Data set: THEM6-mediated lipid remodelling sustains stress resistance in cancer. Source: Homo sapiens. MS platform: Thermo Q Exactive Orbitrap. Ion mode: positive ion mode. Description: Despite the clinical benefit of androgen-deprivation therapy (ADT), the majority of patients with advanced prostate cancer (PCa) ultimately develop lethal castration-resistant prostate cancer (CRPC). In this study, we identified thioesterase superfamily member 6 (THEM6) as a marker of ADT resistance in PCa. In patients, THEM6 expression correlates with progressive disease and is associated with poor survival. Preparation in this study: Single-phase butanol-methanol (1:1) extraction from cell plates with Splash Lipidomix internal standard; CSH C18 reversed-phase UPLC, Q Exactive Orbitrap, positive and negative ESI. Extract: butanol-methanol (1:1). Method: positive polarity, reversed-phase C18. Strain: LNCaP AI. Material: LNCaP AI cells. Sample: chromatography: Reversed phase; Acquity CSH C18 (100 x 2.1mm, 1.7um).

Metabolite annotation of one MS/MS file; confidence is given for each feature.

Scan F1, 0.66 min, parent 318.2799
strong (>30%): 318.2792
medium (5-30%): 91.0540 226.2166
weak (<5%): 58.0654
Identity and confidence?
C21H36NO+; most likely C21H36NO as [M]+. No structure assigned. Class: Benzene and substituted derivatives.
Assigned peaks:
  58.0654 C3H8N+
  91.0540 C7H7+
  226.2166 C14H28NO+
  318.2792 precursor
Candidates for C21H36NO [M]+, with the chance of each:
  CC(=O)CCCCCCCCCC[N+](C)(C)Cc1ccccc1 (in silico) 23%
  not listed 77%

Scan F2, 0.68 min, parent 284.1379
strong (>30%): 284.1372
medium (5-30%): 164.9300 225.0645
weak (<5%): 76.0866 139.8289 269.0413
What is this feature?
Ion formula C11H23KN3O3+; adduct and structure open. Another ion of the same compound would help confirm this.
Assigned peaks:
  225.0645 C8H14KN2O3+
  284.1372 precursor

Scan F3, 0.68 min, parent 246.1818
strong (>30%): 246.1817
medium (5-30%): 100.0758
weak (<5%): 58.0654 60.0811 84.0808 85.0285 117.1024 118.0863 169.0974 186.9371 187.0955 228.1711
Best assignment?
Ion formula C11H24N3O3+; adduct and structure open. Class: Carboxylic acids and derivatives.
Assigned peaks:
  58.0654 C3H8N+
  60.0811 C3H10N+
  85.0285 C4H5O2+
  100.0758 C5H10NO+
  117.1024 C5H13N2O+
  118.0863 C5H12NO2+
  169.0974 C8H13N2O2+
  228.1711 C11H22N3O2+
  246.1817 precursor
Candidates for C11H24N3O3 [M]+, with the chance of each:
  C[N+](C)(C)CC(=O)NCCCCC(N)C(=O)O 22%
  C[N+](C)(C)CC(=O)NC(CCCCN)C(=O)O (in silico) 12%
  not listed 66%

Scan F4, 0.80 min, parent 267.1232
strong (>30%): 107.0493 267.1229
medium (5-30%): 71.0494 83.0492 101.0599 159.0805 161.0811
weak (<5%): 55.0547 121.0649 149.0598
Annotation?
Level 3: related to the [M+H-H2O]+ ion of Phomopsolid B, CC=C(C)C(=O)OC1C=CC(=O)OC1C=CC(O)C(C)O, with -C (-12.0000 Da). Ion formula C14H19O5+. The scaffold is a hypothesis.
Assigned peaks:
  55.0547 C4H7+
  71.0494 C4H7O+
  83.0492 C5H7O+
  101.0599 C5H9O2+
  107.0493 C7H7O+
  121.0649 C8H9O+
  149.0598 C9H9O2+
  267.1229 precursor

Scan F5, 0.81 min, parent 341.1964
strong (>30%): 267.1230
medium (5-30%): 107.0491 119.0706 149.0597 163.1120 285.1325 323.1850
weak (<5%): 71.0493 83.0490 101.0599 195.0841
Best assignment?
Ion formula C18H29O6+; adduct and structure open.
Assigned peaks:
  107.0491 C7H7O+
  119.0706 C5H11O3+
  149.0597 C9H9O2+
  163.1120 C11H15O+
  267.1230 C14H19O5+
  285.1325 C14H21O6+
  323.1850 C18H27O5+

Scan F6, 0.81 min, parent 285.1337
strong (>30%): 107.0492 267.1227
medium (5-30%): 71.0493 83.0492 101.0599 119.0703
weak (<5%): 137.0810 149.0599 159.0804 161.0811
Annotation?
Ion formula C14H21O6+; adduct and structure open. Class: Fatty Acyls.
Assigned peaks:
  71.0493 C4H7O+
  83.0492 C5H7O+
  101.0599 C5H9O2+
  107.0492 C7H7O+
  119.0703 C5H11O3+
  267.1227 C14H19O5+

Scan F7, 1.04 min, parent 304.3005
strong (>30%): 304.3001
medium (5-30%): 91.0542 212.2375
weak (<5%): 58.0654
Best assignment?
Benzododecinium, CCCCCCCCCCCC[N+](C)(C)Cc1ccccc1 or a close isomer (C21H38N, [M]+).
Assigned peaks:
  58.0654 C3H8N+
  91.0542 C7H7+
  212.2375 C14H30N+
  304.3001 precursor
Candidates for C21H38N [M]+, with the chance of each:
  Benzododecinium, CCCCCCCCCCCC[N+](C)(C)Cc1ccccc1 96%
  not listed 4%

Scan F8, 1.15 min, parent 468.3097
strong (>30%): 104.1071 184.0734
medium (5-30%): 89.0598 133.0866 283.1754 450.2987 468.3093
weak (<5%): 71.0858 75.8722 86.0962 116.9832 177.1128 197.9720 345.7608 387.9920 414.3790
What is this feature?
[M+H]+ of LPC 14:0, C22H46NO7P (rule-based lipid annotation).
Assigned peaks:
  89.0598 C4H9O2+
  104.1071 C5H14NO+
  133.0866 C6H13O3+
  184.0734 C5H15NO4P+
  450.2987 C22H45NO6P+
  468.3093 precursor

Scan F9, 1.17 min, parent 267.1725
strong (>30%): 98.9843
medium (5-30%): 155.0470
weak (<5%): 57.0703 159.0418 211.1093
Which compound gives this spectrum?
[M+H]+ of C12H27O4P: Tributyl phosphate, CCCCOP(=O)(OCCCC)OCCCC. Class: Organic phosphoric acids and derivatives.
Assigned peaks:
  98.9843 H4O4P+
  155.0470 C4H12O4P+
Candidates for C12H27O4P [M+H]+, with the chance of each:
  Tributyl phosphate, CCCCOP(=O)(OCCCC)OCCCC 91%
  not listed 9%

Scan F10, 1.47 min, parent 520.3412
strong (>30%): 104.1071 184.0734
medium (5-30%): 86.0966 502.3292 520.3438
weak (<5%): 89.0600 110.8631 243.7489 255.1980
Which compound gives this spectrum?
lysophosphatidylcholine; LPC 18:2; C26H50NO7P; [M+H]+.
Assigned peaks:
  86.0966 C5H12N+
  104.1071 C5H14NO+
  184.0734 C5H15NO4P+
  502.3292 C26H49NO6P+
  520.3438 precursor

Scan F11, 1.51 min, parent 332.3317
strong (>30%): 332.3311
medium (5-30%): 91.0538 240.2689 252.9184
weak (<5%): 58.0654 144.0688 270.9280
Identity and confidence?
Benzyl-dimethyl-tetradecylammonium, CCCCCCCCCCCCCC[N+](C)(C)Cc1ccccc1 or a close isomer (C23H42N, [M]+).
Assigned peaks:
  58.0654 C3H8N+
  91.0538 C7H7+
  240.2689 C16H34N+
  332.3311 precursor
Candidates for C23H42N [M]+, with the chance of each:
  Benzyl-dimethyl-tetradecylammonium, CCCCCCCCCCCCCC[N+](C)(C)Cc1ccccc1 97%
  not listed 3%

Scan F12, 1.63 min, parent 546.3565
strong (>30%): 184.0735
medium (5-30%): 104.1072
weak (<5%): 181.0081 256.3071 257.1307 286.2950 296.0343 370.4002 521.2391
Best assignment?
LPC 20:3, C28H52NO7P, [M+H]+; lysophosphatidylcholine by its class-specific fragments. The chain is known only by its carbons and double bonds.
Assigned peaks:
  104.1072 C5H14NO+
  184.0735 C5H15NO4P+

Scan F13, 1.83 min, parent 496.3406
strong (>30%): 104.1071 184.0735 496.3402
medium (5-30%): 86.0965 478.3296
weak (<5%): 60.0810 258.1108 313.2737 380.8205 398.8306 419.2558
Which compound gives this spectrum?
LPC 16:0, C24H50NO7P, [M+H]+; lysophosphatidylcholine by its class-specific fragments. The spectrum gives chain length, not branching or attachment site.
Assigned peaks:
  86.0965 C5H12N+
  104.1071 C5H14NO+
  184.0735 C5H15NO4P+
  478.3296 C24H49NO6P+
  496.3402 precursor

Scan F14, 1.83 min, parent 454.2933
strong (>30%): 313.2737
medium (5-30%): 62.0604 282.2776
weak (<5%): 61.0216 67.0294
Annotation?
Fragments are those of a lysophosphatidylethanolamine. Mass fits LPE 16:0, C21H44NO7P, as [M+H]+.
Assigned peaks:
  62.0604 C2H8NO+
  313.2737 C19H37O3+

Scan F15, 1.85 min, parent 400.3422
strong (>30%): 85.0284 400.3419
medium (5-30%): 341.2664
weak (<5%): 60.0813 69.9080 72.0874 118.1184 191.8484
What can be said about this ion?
Fragments are those of a acylcarnitine. Mass fits CAR 16:0, C23H45NO4, as [M+H]+. The spectrum gives chain length, not branching or attachment site.
Assigned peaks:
  60.0813 C3H10N+
  85.0284 C4H5O2+
  400.3419 precursor

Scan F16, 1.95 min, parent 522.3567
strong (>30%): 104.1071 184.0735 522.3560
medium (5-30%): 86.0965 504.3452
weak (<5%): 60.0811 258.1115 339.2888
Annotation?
[M+H]+ of LPC 18:1, C26H52NO7P (rule-based lipid annotation).
Assigned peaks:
  86.0965 C5H12N+
  104.1071 C5H14NO+
  184.0735 C5H15NO4P+
  504.3452 C26H51NO6P+
  522.3560 precursor

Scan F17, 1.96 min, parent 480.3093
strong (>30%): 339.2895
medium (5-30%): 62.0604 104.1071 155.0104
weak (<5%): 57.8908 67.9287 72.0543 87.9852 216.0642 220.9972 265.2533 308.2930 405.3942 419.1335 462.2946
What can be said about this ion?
LPE 18:1, C23H46NO7P, [M+H]+; lysophosphatidylethanolamine by its class-specific fragments. Double-bond position and branching are not determined.
Assigned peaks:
  62.0604 C2H8NO+
  155.0104 C3H8O5P+
  339.2895 C21H39O3+

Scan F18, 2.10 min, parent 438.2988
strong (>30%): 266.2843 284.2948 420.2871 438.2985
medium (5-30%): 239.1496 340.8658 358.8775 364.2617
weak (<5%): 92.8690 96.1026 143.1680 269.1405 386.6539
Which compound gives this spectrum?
[M+H]+ of C21H44NO6P. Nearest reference: LPE O-16:1; the fit is partial. The chain is known only by its carbons and double bonds.
Assigned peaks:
  266.2843 C18H36N+
  284.2948 C18H38NO+
  364.2617 C18H39NO4P+
  420.2871 C21H43NO5P+
  438.2985 precursor

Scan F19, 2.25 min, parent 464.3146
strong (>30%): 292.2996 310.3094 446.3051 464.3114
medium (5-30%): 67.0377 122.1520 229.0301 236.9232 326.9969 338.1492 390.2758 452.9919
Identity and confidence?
[M+H]+ of LPE O-18:2, C23H46NO6P.
Assigned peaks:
  292.2996 C20H38N+
  310.3094 C20H40NO+
  390.2758 C20H41NO4P+
  446.3051 C23H45NO5P+
  464.3114 precursor

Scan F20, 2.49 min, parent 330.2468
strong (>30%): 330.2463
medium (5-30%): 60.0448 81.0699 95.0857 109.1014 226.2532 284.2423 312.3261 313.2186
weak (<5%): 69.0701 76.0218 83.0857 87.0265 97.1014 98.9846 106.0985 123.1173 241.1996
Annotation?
C18H36NO2S+; most likely C18H35NO2S as [M+H]+. No structure assigned.
Assigned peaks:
  60.0448 C2H6NO+
  69.0701 C5H9+
  76.0218 C2H6NS+
  81.0699 C6H9+
  83.0857 C6H11+
  87.0265 C4H7S+
  95.0857 C7H11+
  97.1014 C7H13+
  109.1014 C8H13+
  123.1173 C9H15+
  226.2532 C15H32N+
  241.1996 C15H29S+
  313.2186 C18H33O2S+
  330.2463 precursor
Candidates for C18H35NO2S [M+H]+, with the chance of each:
  CCCCCCCCCCCCCCC1NC(C(=O)O)CS1 (in silico) 22%
  not listed 78%

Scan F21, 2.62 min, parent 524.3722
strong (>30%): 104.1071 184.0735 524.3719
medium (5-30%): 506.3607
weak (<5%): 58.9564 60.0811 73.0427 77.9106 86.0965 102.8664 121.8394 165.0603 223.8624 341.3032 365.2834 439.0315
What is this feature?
lysophosphatidylcholine; LPC 18:0; C26H54NO7P; [M+H]+. The spectrum gives chain length, not branching or attachment site.
Assigned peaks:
  104.1071 C5H14NO+
  184.0735 C5H15NO4P+
  506.3607 C26H53NO6P+
  524.3719 precursor

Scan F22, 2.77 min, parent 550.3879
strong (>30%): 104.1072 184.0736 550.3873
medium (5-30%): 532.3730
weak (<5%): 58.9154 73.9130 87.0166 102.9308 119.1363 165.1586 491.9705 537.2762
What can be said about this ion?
Fragments are those of a lysophosphatidylcholine. Mass fits LPC 20:1, C28H56NO7P, as [M+H]+. The chain is known only by its carbons and double bonds.
Assigned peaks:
  104.1072 C5H14NO+
  184.0736 C5H15NO4P+
  550.3873 precursor

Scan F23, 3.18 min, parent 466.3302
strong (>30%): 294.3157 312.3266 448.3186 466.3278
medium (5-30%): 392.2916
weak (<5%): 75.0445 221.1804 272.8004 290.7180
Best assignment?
C23H49NO6P+; most likely C23H48NO6P as [M+H]+. No structure assigned.
Assigned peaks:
  294.3157 C20H40N+
  312.3266 C20H42NO+
  392.2916 C20H43NO4P+
  448.3186 C23H47NO5P+
  466.3278 precursor

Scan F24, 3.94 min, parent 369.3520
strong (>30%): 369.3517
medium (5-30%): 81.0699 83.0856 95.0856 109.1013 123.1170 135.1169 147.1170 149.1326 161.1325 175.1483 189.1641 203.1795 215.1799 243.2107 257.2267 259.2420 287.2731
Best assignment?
Ion formula C27H45+; adduct and structure open.
Assigned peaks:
  81.0699 C6H9+
  83.0856 C6H11+
  95.0856 C7H11+
  109.1013 C8H13+
  123.1170 C9H15+
  135.1169 C10H15+
  147.1170 C11H15+
  149.1326 C11H17+
  161.1325 C12H17+
  175.1483 C13H19+
  189.1641 C14H21+
  203.1795 C15H23+
  215.1799 C16H23+
  243.2107 C18H27+
  257.2267 C19H29+
  259.2420 C19H31+
  287.2731 C21H35+
  369.3517 precursor

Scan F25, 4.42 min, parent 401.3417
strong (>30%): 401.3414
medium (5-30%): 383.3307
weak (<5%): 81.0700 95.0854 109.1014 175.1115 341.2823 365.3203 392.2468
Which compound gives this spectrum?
Ion formula C27H45O2+; adduct and structure open. Class: Steroids and steroid derivatives.
Assigned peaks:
  81.0700 C6H9+
  95.0854 C7H11+
  109.1014 C8H13+
  175.1115 C12H15O+
  365.3203 C27H41+
  383.3307 C27H43O+
  401.3414 precursor

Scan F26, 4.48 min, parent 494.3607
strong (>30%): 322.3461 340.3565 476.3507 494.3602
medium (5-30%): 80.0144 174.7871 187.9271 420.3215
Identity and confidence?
[M+H]+ of LPE O-20:1, C25H52NO6P.
Assigned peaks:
  322.3461 C22H44N+
  340.3565 C22H46NO+
  476.3507 C25H51NO5P+
  494.3602 precursor

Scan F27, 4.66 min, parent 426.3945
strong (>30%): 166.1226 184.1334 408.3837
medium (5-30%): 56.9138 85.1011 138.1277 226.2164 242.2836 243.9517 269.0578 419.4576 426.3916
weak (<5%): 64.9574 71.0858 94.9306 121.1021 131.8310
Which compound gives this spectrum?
C26H52NO3+; most likely C26H51NO3 as [M+H]+. No structure assigned.
Assigned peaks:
  71.0858 C5H11+
  85.1011 C6H13+
  121.1021 C9H13+
  138.1277 C9H16N+
  166.1226 C10H16NO+
  184.1334 C10H18NO2+
  226.2164 C14H28NO+
  242.2836 C16H36N+
  408.3837 C26H50NO2+
  426.3916 precursor
Candidates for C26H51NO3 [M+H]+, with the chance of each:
  CCCCCCCCCCCCCCCCNC(=O)CCCCCCCCC(=O)O (in silico) 20%
  not listed 80%

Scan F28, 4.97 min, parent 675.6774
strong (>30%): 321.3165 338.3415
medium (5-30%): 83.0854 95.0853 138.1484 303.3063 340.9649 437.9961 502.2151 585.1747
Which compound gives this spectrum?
Ion formula C44H87N2O2+; adduct and structure open.
Assigned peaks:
  83.0854 C6H11+
  95.0853 C7H11+
  321.3165 C22H41O+
  338.3415 C22H44NO+

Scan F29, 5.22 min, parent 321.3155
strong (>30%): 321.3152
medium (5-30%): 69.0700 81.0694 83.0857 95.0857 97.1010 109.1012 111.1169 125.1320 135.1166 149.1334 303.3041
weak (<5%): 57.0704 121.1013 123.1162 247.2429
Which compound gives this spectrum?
Ion formula C22H41O+; adduct and structure open.
Assigned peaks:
  57.0704 C4H9+
  69.0700 C5H9+
  81.0694 C6H9+
  83.0857 C6H11+
  95.0857 C7H11+
  97.1010 C7H13+
  109.1012 C8H13+
  111.1169 C8H15+
  121.1013 C9H13+
  123.1162 C9H15+
  125.1320 C9H17+
  135.1166 C10H15+
  149.1334 C11H17+
  247.2429 C18H31+
  303.3041 C22H39+
  321.3152 precursor
